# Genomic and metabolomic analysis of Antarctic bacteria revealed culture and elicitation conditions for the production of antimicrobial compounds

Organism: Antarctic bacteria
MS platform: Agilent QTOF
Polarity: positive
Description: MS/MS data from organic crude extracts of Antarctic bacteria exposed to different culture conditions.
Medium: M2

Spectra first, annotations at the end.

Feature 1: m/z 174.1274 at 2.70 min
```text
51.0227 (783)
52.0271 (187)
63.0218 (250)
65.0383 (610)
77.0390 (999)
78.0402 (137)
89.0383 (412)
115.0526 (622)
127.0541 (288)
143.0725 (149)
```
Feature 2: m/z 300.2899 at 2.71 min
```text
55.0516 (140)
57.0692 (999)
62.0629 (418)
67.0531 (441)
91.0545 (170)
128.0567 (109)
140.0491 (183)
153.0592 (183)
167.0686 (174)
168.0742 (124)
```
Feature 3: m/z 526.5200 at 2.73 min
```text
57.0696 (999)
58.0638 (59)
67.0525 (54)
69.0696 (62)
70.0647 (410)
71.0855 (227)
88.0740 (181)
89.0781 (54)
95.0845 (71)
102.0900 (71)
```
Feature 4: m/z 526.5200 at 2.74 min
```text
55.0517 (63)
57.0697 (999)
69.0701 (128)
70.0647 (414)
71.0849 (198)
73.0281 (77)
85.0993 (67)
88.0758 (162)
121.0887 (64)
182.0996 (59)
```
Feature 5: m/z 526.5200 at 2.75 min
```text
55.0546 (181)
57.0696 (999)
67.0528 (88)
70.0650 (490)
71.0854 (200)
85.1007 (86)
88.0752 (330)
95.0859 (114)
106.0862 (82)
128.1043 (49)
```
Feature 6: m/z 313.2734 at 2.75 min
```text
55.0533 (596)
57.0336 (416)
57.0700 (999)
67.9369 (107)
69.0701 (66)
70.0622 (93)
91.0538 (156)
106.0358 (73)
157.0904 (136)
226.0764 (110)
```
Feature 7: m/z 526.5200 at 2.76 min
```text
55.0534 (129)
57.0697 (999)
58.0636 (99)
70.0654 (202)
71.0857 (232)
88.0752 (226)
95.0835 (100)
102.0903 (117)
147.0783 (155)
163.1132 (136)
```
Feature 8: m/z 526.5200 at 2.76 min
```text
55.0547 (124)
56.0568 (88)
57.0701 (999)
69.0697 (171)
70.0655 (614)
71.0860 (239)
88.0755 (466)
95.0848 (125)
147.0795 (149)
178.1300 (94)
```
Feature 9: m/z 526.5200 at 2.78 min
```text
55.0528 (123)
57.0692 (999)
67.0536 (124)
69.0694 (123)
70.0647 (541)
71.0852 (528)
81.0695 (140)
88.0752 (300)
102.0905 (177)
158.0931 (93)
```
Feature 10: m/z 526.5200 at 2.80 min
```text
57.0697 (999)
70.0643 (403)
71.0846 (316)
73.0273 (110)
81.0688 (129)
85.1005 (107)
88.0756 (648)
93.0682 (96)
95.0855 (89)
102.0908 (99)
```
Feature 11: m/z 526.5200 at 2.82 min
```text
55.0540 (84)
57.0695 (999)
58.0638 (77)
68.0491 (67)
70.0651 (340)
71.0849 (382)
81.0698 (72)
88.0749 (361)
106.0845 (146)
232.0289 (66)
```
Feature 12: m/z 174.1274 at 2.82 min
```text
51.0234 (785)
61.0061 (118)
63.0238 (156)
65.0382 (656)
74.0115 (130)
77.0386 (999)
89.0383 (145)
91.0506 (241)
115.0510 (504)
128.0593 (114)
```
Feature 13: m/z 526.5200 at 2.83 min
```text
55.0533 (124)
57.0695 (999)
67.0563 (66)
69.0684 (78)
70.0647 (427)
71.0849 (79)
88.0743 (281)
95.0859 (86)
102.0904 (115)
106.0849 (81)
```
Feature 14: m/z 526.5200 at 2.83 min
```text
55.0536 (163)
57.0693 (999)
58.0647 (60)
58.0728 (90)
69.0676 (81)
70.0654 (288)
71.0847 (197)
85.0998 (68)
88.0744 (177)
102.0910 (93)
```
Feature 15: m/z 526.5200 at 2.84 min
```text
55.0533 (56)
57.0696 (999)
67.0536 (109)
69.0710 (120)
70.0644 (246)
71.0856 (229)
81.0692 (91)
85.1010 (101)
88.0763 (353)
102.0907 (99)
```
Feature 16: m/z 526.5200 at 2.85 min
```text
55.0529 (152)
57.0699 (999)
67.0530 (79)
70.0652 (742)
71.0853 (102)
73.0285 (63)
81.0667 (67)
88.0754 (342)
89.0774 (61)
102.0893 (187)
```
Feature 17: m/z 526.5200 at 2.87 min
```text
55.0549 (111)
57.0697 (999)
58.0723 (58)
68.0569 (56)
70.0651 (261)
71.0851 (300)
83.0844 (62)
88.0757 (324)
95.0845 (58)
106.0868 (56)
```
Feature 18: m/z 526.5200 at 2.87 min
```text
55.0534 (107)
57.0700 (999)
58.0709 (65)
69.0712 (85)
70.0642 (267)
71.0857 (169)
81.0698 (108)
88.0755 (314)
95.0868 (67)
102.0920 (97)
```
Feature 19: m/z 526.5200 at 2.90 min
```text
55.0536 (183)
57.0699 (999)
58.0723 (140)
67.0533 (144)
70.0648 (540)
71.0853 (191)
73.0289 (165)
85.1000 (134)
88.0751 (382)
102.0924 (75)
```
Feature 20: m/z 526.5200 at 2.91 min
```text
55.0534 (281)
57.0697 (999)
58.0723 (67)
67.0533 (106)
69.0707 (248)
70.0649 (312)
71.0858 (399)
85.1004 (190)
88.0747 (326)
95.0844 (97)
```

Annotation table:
1 (174.1274): Ion formula C12H16N+; adduct and structure open.
Assigned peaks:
  51.0227 = C4H3+ loss of C8H13N
  63.0218 = C5H3+ loss of C7H13N
  65.0383 = C5H5+ loss of C7H11N
  77.0390 = C6H5+ loss of C6H11N
  89.0383 = C7H5+ loss of C5H11N
  115.0526 = C9H7+ loss of C3H9N
2 (300.2899): Ion formula C18H38NO2+; adduct and structure open.
Assigned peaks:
  57.0692 = C4H9+
  67.0531 = C5H7+
  91.0545 = C7H7+
3 (526.5200): Ion formula C33H68NO3+; adduct and structure open.
Assigned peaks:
  57.0696 = C4H9+
  67.0525 = C5H7+
  69.0696 = C5H9+
  71.0855 = C5H11+
  95.0845 = C7H11+
4 (526.5200): Ion formula C33H68NO3+; adduct and structure open.
Assigned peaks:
  57.0697 = C4H9+
  69.0701 = C5H9+
  71.0849 = C5H11+
  73.0281 = C3H5O2+
  85.0993 = C6H13+
5 (526.5200): Ion formula C33H68NO3+; adduct and structure open.
Assigned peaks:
  55.0546 = C4H7+
  57.0696 = C4H9+
  67.0528 = C5H7+
  71.0854 = C5H11+
  85.1007 = C6H13+
  95.0859 = C7H11+
6 (313.2734): Ion formula C19H37O3+; adduct and structure open.
Possible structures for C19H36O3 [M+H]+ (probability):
  Glycidyl Palmitate, CCCCCCCCCCCCCCCC(=O)OCC1CO1 (9%)
  something else (91%)
Assigned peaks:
  55.0533 = C4H7+
  57.0336 = C3H5O+
  57.0700 = C4H9+
  69.0701 = C5H9+
  91.0538 = C7H7+
7 (526.5200): Ion formula C33H68NO3+; adduct and structure open.
Assigned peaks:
  55.0534 = C4H7+
  57.0697 = C4H9+
  71.0857 = C5H11+
8 (526.5200): Ion formula C33H68NO3+; adduct and structure open.
Assigned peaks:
  55.0547 = C4H7+
  57.0701 = C4H9+
  69.0697 = C5H9+
  71.0860 = C5H11+
  95.0848 = C7H11+
9 (526.5200): Ion formula C33H68NO3+; adduct and structure open.
Assigned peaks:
  55.0528 = C4H7+
  57.0692 = C4H9+
  67.0536 = C5H7+
  69.0694 = C5H9+
  71.0852 = C5H11+
  81.0695 = C6H9+
10 (526.5200): Ion formula C33H68NO3+; adduct and structure open.
Assigned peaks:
  57.0697 = C4H9+
  71.0846 = C5H11+
  73.0273 = C3H5O2+
  81.0688 = C6H9+
  85.1005 = C6H13+
  93.0682 = C7H9+
  95.0855 = C7H11+
11 (526.5200): Ion formula C33H68NO3+; adduct and structure open.
Assigned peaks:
  55.0540 = C4H7+
  57.0695 = C4H9+
  71.0849 = C5H11+
  81.0698 = C6H9+
12 (174.1274): Ion formula C12H16N+; adduct and structure open.
Assigned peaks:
  51.0234 = C4H3+ loss of C8H13N
  63.0238 = C5H3+ loss of C7H13N
  65.0382 = C5H5+ loss of C7H11N
  77.0386 = C6H5+ loss of C6H11N
  89.0383 = C7H5+ loss of C5H11N
13 (526.5200): Ion formula C33H68NO3+; adduct and structure open.
Assigned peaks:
  55.0533 = C4H7+
  57.0695 = C4H9+
  69.0684 = C5H9+
  71.0849 = C5H11+
  95.0859 = C7H11+
14 (526.5200): Ion formula C33H68NO3+; adduct and structure open.
Assigned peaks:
  55.0536 = C4H7+
  57.0693 = C4H9+
  71.0847 = C5H11+
  85.0998 = C6H13+
15 (526.5200): Ion formula C33H68NO3+; adduct and structure open.
Assigned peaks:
  55.0533 = C4H7+
  57.0696 = C4H9+
  67.0536 = C5H7+
  69.0710 = C5H9+
  71.0856 = C5H11+
  81.0692 = C6H9+
  85.1010 = C6H13+
16 (526.5200): Ion formula C33H68NO3+; adduct and structure open.
Assigned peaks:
  55.0529 = C4H7+
  57.0699 = C4H9+
  67.0530 = C5H7+
  71.0853 = C5H11+
  73.0285 = C3H5O2+
17 (526.5200): Ion formula C33H68NO3+; adduct and structure open.
Assigned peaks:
  55.0549 = C4H7+
  57.0697 = C4H9+
  71.0851 = C5H11+
  83.0844 = C6H11+
  95.0845 = C7H11+
18 (526.5200): Ion formula C33H68NO3+; adduct and structure open.
Assigned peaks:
  55.0534 = C4H7+
  57.0700 = C4H9+
  69.0712 = C5H9+
  71.0857 = C5H11+
  81.0698 = C6H9+
  95.0868 = C7H11+
19 (526.5200): Ion formula C33H68NO3+; adduct and structure open.
Assigned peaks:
  55.0536 = C4H7+
  57.0699 = C4H9+
  67.0533 = C5H7+
  71.0853 = C5H11+
  73.0289 = C3H5O2+
  85.1000 = C6H13+
20 (526.5200): Ion formula C33H68NO3+; adduct and structure open.
Assigned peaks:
  55.0534 = C4H7+
  57.0697 = C4H9+
  67.0533 = C5H7+
  69.0707 = C5H9+
  71.0858 = C5H11+
  85.1004 = C6H13+
  95.0844 = C7H11+
